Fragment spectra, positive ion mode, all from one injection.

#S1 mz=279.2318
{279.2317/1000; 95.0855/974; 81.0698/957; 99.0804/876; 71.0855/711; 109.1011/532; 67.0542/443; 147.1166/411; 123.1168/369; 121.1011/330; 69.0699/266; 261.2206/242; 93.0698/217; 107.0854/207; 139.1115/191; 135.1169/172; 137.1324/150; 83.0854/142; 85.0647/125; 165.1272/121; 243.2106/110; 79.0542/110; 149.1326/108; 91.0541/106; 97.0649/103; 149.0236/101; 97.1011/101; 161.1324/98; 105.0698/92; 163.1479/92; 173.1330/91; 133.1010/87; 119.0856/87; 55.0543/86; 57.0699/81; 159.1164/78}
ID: Composition C18H31O2+; not identified further. Likely class: Fatty Acyls. (p = 1.00). Retention 296 s. CE 30.
Annotated peaks: 55.0543: C4H7+; 57.0699: C4H9+; 67.0542: C5H7+; 69.0699: C5H9+; 71.0855: C5H11+; 79.0542: C6H7+; 81.0698: C6H9+ (C12H22O2 lost); 83.0854: C6H11+ (C12H20O2 lost); 85.0647: C5H9O+ (C13H22O lost); 91.0541: C7H7+ (C11H24O2 lost); 93.0698: C7H9+ (C11H22O2 lost); 95.0855: C7H11+ (C11H20O2 lost); 97.0649: C6H9O+ (C12H22O lost); 97.1011: C7H13+ (C11H18O2 lost); 99.0804: C6H11O+ (C12H20O lost); 105.0698: C8H9+ (C10H22O2 lost); 107.0854: C8H11+ (C10H20O2 lost); 109.1011: C8H13+ (C10H18O2 lost); 119.0856: C9H11+ (C9H20O2 lost); 121.1011: C9H13+ (C9H18O2 lost); 123.1168: C9H15+ (C9H16O2 lost); 133.1010: C10H13+ (C8H18O2 lost); 135.1169: C10H15+ (C8H16O2 lost); 137.1324: C10H17+ (C8H14O2 lost); 139.1115: C9H15O+ (C9H16O lost); 147.1166: C11H15+ (C7H16O2 lost); 149.1326: C11H17+ (C7H14O2 lost); 161.1324: C12H17+ (C6H14O2 lost); 163.1479: C12H19+ (C6H12O2 lost); 165.1272: C11H17O+ (C7H14O lost); 243.2106: C18H27+ (2 H2O lost); 261.2206: C18H29O+ (H2O lost); 279.2317: C18H31O2+ precursor

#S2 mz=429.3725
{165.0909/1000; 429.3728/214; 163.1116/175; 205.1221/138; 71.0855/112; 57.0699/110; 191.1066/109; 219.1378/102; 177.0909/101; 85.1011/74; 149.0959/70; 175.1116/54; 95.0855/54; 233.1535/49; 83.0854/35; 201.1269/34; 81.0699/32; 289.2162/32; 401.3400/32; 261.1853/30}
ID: Composition C29H49O2+; not identified further. Likely class: Prenol lipids. (p = 0.99). Retention 297 s. CE 30.
Annotated peaks: 57.0699: C4H9+; 71.0855: C5H11+; 85.1011: C6H13+; 95.0855: C7H11+; 149.0959: C10H13O+; 163.1116: C11H15O+; 165.0909: C10H13O2+; 175.1116: C12H15O+; 177.0909: C11H13O2+; 191.1066: C12H15O2+; 205.1221: C13H17O2+; 219.1378: C14H19O2+; 233.1535: C15H21O2+ (C14H28 lost); 429.3728: C29H49O2+ precursor

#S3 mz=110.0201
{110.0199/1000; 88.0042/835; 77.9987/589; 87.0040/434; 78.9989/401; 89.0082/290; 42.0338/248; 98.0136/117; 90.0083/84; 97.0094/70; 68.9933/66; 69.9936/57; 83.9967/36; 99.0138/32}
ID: No confident match or formula. Retention 294 s. CE 30.

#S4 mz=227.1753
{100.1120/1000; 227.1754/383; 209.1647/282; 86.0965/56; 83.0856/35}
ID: Composition C12H23N2O2+; not identified further. (p = 1.00). Retention 294 s. CE 30.
Annotated peaks: 86.0965: C5H12N+ (C7H11NO2 lost); 100.1120: C6H14N+ (C6H9NO2 lost); 209.1647: C12H21N2O+ (H2O lost); 227.1754: C12H23N2O2+ precursor

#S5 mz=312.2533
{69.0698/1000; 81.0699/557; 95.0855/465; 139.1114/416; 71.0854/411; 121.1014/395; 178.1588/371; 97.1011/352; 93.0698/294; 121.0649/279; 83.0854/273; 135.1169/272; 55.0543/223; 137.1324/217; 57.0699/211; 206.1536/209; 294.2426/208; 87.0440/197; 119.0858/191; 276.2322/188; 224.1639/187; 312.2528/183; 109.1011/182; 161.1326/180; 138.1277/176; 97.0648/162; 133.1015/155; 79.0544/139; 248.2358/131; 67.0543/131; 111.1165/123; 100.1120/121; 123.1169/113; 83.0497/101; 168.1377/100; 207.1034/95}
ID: Level 3: related to the [M+H-H2O]+ ion of 16-hydroxypalmitic acid, O=C(O)CCCCCCCCCCCCCCCO, with +C2H3NO (+57.0215 Da). That gives C18H34NO3+. Treat the relationship as a lead only. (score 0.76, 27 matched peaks). Retention 296 s. CE 30.
Annotated peaks: 55.0543: C4H7+; 57.0699: C4H9+; 67.0543: C5H7+; 69.0698: C5H9+; 71.0854: C5H11+; 79.0544: C6H7+; 81.0699: C6H9+; 83.0497: C5H7O+; 83.0854: C6H11+; 93.0698: C7H9+; 95.0855: C7H11+; 97.0648: C6H9O+; 97.1011: C7H13+; 109.1011: C8H13+; 111.1165: C8H15+; 121.1014: C9H13+ (C9H21NO3 lost); 123.1169: C9H15+ (C9H19NO3 lost); 135.1169: C10H15+ (C8H19NO3 lost); 137.1324: C10H17+ (C8H17NO3 lost); 139.1114: C9H15O+ (C9H19NO2 lost); 168.1377: C10H18NO+ (C8H16O2 lost); 224.1639: C13H22NO2+ (C5H12O lost); 276.2322: C18H30NO+ (2 H2O lost); 294.2426: C18H32NO2+ (H2O lost); 312.2528: C18H34NO3+ precursor

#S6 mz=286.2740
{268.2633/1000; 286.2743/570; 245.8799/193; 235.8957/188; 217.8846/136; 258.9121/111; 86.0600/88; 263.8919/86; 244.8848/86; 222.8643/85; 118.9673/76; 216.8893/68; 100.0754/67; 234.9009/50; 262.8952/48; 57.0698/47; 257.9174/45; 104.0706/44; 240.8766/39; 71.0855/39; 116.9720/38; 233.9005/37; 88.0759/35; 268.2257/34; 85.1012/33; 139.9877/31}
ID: Composition C17H36NO2+; not identified further. (p = 0.92). Retention 291 s. CE 30.
Annotated peaks: 57.0698: C4H9+; 86.0600: C4H8NO+; 100.0754: C5H10NO+ (C12H26O lost); 104.0706: C4H10NO2+ (C13H26 lost); 268.2633: C17H34NO+ (H2O lost); 286.2743: C17H36NO2+ precursor

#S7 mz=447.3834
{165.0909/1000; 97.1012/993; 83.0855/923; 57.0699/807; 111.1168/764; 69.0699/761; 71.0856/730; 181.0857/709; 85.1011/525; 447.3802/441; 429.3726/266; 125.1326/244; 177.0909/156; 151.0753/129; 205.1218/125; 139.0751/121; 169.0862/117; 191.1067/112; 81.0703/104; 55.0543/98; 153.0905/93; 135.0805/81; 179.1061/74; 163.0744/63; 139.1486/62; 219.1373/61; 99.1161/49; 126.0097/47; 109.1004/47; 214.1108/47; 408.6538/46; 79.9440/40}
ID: Composition C29H51O3+; not identified further. Likely class: Prenol lipids. (p = 1.00). Retention 292 s. CE 30.
Annotated peaks: 55.0543: C4H7+; 57.0699: C4H9+; 69.0699: C5H9+; 71.0856: C5H11+; 81.0703: C6H9+; 83.0855: C6H11+; 85.1011: C6H13+; 97.1012: C7H13+; 99.1161: C7H15+; 109.1004: C8H13+; 111.1168: C8H15+; 125.1326: C9H17+; 135.0805: C9H11O+; 139.0751: C8H11O2+; 139.1486: C10H19+; 151.0753: C9H11O2+; 153.0905: C9H13O2+; 163.0744: C10H11O2+; 165.0909: C10H13O2+; 169.0862: C9H13O3+; 177.0909: C11H13O2+; 179.1061: C11H15O2+; 181.0857: C10H13O3+; 191.1067: C12H15O2+; 205.1218: C13H17O2+; 219.1373: C14H19O2+; 429.3726: C29H49O2+ (H2O lost); 447.3802: C29H51O3+ precursor

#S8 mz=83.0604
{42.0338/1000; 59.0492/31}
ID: Composition C4H7N2+; not identified further. May be an in-source fragment. (p = 0.99). Retention 294 s. CE 30.
Annotated peaks: 42.0338: C2H4N+ (C2H3N lost)

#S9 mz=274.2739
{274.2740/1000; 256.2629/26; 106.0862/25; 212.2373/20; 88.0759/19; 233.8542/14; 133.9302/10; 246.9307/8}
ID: Likely formula C16H35NO2 ([M+H]+, ion C16H36NO2+). (p = 0.89). Retention 290 s. CE 30.
Ranked candidates: Lauryldiethanolamine, CCCCCCCCCCCCN(CCO)CCO as [M+H]+ 33%; Palmitic acid, CCCCCCCCCCCCCCCC(=O)O as [M+NH4]+ 3%; none of these 64%
Annotated peaks: 88.0759: C4H10NO+ (C12H26O lost); 106.0862: C4H12NO2+ (C12H24 lost); 212.2373: C14H30N+ (C2H6O2 lost); 256.2629: C16H34NO+ (H2O lost); 274.2740: C16H36NO2+ precursor

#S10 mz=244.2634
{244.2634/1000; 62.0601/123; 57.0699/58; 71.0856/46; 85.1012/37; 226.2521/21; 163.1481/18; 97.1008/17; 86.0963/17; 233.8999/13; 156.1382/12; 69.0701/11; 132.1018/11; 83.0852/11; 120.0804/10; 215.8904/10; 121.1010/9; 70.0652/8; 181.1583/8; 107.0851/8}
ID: Likely formula C15H33NO ([M+H]+, ion C15H34NO+). (p = 0.93). Retention 294 s. CE 30.
Ranked candidates for C15H33NO [M+H]+: 2-(tridecan-2-ylamino)ethanol, CCCCCCCCCCCC(C)NCCO 15%; none of these 85%
Annotated peaks: 57.0699: C4H9+ (C11H25NO lost); 62.0601: C2H8NO+ (C13H26 lost); 69.0701: C5H9+ (C10H25NO lost); 70.0652: C4H8N+ (C11H26O lost); 71.0856: C5H11+ (C10H23NO lost); 83.0852: C6H11+ (C9H23NO lost); 85.1012: C6H13+ (C9H21NO lost); 86.0963: C5H12N+ (C10H22O lost); 97.1008: C7H13+ (C8H21NO lost); 226.2521: C15H32N+ (H2O lost); 244.2634: C15H34NO+ precursor

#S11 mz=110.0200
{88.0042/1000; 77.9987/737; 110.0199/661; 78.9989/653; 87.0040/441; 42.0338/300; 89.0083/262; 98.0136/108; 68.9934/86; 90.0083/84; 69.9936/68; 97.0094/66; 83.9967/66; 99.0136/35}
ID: No confident match or formula. Retention 298 s. CE 30.

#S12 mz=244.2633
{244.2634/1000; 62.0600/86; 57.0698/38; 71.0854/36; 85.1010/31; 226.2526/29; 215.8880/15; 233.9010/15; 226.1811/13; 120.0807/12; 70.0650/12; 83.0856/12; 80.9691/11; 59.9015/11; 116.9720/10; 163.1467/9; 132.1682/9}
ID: Likely formula C15H33NO ([M+H]+, ion C15H34NO+). (p = 0.97). Retention 298 s. CE 30.
Ranked candidates for C15H33NO [M+H]+: 2-(tridecan-2-ylamino)ethanol, CCCCCCCCCCCC(C)NCCO 15%; none of these 85%
Annotated peaks: 57.0698: C4H9+ (C11H25NO lost); 62.0600: C2H8NO+ (C13H26 lost); 70.0650: C4H8N+ (C11H26O lost); 71.0854: C5H11+ (C10H23NO lost); 83.0856: C6H11+ (C9H23NO lost); 85.1010: C6H13+ (C9H21NO lost); 226.2526: C15H32N+ (H2O lost); 244.2634: C15H34NO+ precursor

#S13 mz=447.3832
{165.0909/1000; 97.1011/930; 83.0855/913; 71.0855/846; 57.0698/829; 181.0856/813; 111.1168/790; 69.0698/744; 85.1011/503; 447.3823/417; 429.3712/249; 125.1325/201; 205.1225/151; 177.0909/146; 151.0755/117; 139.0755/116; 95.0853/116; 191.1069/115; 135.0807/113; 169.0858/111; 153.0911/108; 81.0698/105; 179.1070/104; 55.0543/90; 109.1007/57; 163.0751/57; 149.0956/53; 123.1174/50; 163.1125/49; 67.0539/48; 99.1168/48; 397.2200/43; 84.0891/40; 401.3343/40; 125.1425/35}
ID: Likely formula C29H50O3 ([M+H]+, ion C29H51O3+). Likely class: Prenol lipids. (p = 0.72). Retention 296 s. CE 30.
Ranked candidates for C29H50O3 [M+H]+: Tocopherylquinone, CC1=C(C)C(=O)C(CCC(C)(O)CCCC(C)CCCC(C)CCCC(C)C)=C(C)C1=O 30%; Cc1c(O)c(C)c2c(c1CO)OC(C)(CCCC(C)CCCC(C)CCCC(C)C)CC2 16%; CC1=C(C)C2(O)OC(C)(CCCC(C)CCCC(C)CCCC(C)C)CCC2=C(C)C1=O 10%; CC1=C(C)C2=C(CCC(C)(CCCC(C)CCCC(C)CCCC(C)C)O2)C(C)(O)C1=O 7%; Cc1c(C)c2c(c(C)c1OO)CCC(C)(CCCC(C)CCCC(C)CCCC(C)C)O2 6%; none of these 31%
Annotated peaks: 55.0543: C4H7+; 57.0698: C4H9+; 67.0539: C5H7+; 69.0698: C5H9+; 71.0855: C5H11+; 81.0698: C6H9+; 83.0855: C6H11+; 85.1011: C6H13+; 95.0853: C7H11+; 97.1011: C7H13+; 99.1168: C7H15+; 109.1007: C8H13+; 111.1168: C8H15+; 123.1174: C9H15+; 125.1325: C9H17+; 135.0807: C9H11O+; 139.0755: C8H11O2+; 149.0956: C10H13O+; 151.0755: C9H11O2+; 153.0911: C9H13O2+; 163.0751: C10H11O2+; 163.1125: C11H15O+; 165.0909: C10H13O2+; 169.0858: C9H13O3+; 177.0909: C11H13O2+; 179.1070: C11H15O2+; 181.0856: C10H13O3+; 191.1069: C12H15O2+; 205.1225: C13H17O2+; 447.3823: C29H51O3+ precursor

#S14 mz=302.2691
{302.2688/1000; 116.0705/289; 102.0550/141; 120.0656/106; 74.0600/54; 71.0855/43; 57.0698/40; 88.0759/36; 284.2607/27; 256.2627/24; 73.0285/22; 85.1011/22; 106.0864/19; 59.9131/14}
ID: Likely formula C17H35NO3 ([M+H]+, ion C17H36NO3+). (p = 0.97). Retention 293 s. CE 30.
Annotated peaks: 57.0698: C4H9+; 71.0855: C5H11+; 73.0285: C3H5O2+; 74.0600: C3H8NO+; 85.1011: C6H13+; 88.0759: C4H10NO+; 102.0550: C4H8NO2+; 106.0864: C4H12NO2+ (C13H24O lost); 116.0705: C5H10NO2+ (C12H26O lost); 120.0656: C4H10NO3+ (C13H26 lost); 256.2627: C16H34NO+ (CH2O2 lost); 302.2688: C17H36NO3+ precursor

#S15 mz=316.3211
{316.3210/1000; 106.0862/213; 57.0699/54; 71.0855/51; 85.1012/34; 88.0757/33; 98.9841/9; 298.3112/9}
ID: Composition C19H42NO2+; not identified further. (p = 1.00). Retention 295 s. CE 30.
Annotated peaks: 57.0699: C4H9+; 71.0855: C5H11+; 85.1012: C6H13+; 298.3112: C19H40NO+ (H2O lost); 316.3210: C19H42NO2+ precursor

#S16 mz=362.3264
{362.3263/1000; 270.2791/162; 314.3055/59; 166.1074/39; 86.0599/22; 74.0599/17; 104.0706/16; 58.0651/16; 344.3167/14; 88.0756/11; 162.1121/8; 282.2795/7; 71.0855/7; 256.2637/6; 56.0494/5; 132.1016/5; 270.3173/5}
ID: Composition C20H44NO4+; not identified further. Likely class: Organonitrogen compounds. (p = 0.97). Retention 298 s. CE 30.
Ranked candidates for C20H43NO4 [M+H]+: 3-[2,3-dihydroxypropyl(tetradecyl)amino]propane-1,2-diol, CCCCCCCCCCCCCCN(CC(O)CO)CC(O)CO 23%; none of these 77%
Annotated peaks: 58.0651: C3H8N+; 71.0855: C5H11+; 74.0599: C3H8NO+; 86.0599: C4H8NO+; 88.0756: C4H10NO+; 104.0706: C4H10NO2+; 162.1121: C7H16NO3+; 166.1074: C6H16NO4+ (C14H28 lost); 270.2791: C17H36NO+ (C3H8O3 lost); 282.2795: C18H36NO+ (C2H8O3 lost); 314.3055: C19H40NO2+ (CH4O2 lost); 344.3167: C20H42NO3+ (H2O lost); 362.3263: C20H44NO4+ precursor

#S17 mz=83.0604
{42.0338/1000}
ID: Composition C4H7N2+; not identified further. May be an in-source fragment. (p = 0.99). Retention 298 s. CE 30.
Annotated peaks: 42.0338: C2H4N+ (C2H3N lost)

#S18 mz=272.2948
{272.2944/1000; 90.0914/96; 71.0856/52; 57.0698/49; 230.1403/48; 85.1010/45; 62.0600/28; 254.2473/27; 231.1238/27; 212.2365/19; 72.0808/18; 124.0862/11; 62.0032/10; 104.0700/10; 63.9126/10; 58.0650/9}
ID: Likely formula C17H37NO ([M+H]+, ion C17H38NO+). (p = 0.95). Retention 294 s. CE 30.
Ranked candidates for C17H37NO [M+H]+: CCCCCCCCCCCCCC(C)NCCO (in silico) 17%; none of these 83%
Annotated peaks: 57.0698: C4H9+; 58.0650: C3H8N+; 62.0600: C2H8NO+; 71.0856: C5H11+; 72.0808: C4H10N+; 85.1010: C6H13+ (C11H25NO lost); 90.0914: C4H12NO+ (C13H26 lost); 212.2365: C14H30N+ (C3H8O lost); 272.2944: C17H38NO+ precursor

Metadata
Species: Lacticaseibacillus casei
Acquired on: Thermo Orbitrap Exploris 120
Method: positive ion mode, reversed phase
Treatment: hydrogen peroxide oxidative stress
Medium: MRS
Material: bacterial cells
Time: 2 hours
Genotype: wild type
Dose: 1.5 mM
Data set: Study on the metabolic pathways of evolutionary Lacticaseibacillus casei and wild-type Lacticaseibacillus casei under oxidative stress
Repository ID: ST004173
